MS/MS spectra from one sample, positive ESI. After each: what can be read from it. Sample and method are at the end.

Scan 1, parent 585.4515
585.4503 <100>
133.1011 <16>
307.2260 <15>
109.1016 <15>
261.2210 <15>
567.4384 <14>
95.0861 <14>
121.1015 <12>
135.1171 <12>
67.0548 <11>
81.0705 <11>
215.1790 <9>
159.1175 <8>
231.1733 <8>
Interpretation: Composition C37H61O5+; not identified further. Confidence 0.95. RT = 9.1 min.
Peak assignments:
  585.4503 C37H61O5+ (precursor)
  567.4384 C37H59O4+ (H2O lost)
  307.2260 C19H31O3+
  261.2210 C18H29O+
  215.1790 C16H23+
  159.1175 C12H15+
  135.1171 C10H15+
  133.1011 C10H13+
  121.1015 C9H13+
  109.1016 C8H13+
  95.0861 C7H11+
  81.0705 C6H9+
  67.0548 C5H7+

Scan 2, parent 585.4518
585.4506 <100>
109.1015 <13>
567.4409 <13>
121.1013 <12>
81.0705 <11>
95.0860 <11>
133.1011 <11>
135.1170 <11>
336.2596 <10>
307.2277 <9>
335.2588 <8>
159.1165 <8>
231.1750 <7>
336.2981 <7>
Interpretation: Composition C37H61O5+; not identified further. Confidence 0.96. RT = 8.9 min.
Peak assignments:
  585.4506 C37H61O5+ (precursor)
  567.4409 C37H59O4+ (H2O lost)
  335.2588 C21H35O3+
  307.2277 C19H31O3+
  231.1750 C16H23O+
  159.1165 C12H15+
  135.1170 C10H15+
  133.1011 C10H13+
  121.1013 C9H13+
  109.1015 C8H13+
  95.0860 C7H11+
  81.0705 C6H9+

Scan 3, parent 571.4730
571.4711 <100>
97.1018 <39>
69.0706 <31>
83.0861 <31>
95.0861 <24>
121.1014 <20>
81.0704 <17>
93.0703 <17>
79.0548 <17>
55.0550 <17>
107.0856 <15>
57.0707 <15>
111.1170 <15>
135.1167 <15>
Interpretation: Composition C37H63O4+; not identified further. Confidence 0.99. RT = 8.6 min.
Peak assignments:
  571.4711 C37H63O4+ (precursor)
  135.1167 C10H15+
  121.1014 C9H13+
  111.1170 C8H15+
  107.0856 C8H11+
  97.1018 C7H13+
  95.0861 C7H11+
  93.0703 C7H9+
  83.0861 C6H11+
  81.0704 C6H9+
  79.0548 C6H7+
  69.0706 C5H9+
  57.0707 C4H9+
  55.0550 C4H7+

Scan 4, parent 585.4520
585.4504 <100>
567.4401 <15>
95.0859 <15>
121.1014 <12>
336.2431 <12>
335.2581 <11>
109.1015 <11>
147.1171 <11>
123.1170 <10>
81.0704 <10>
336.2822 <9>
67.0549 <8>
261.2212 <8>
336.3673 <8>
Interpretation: Composition C37H61O5+; not identified further. Confidence 0.99. RT = 8.9 min.
Peak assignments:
  585.4504 C37H61O5+ (precursor)
  567.4401 C37H59O4+ (H2O lost)
  336.2822 C25H36+•
  335.2581 C21H35O3+
  261.2212 C18H29O+
  147.1171 C11H15+
  123.1170 C9H15+
  121.1014 C9H13+
  109.1015 C8H13+
  95.0859 C7H11+
  81.0704 C6H9+
  67.0549 C5H7+

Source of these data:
Sample origin: Tanacetum parthenium
Acquired on: Orbitrap Fusion
Setting: botanical garden, adult live plants
Material: stem
Title: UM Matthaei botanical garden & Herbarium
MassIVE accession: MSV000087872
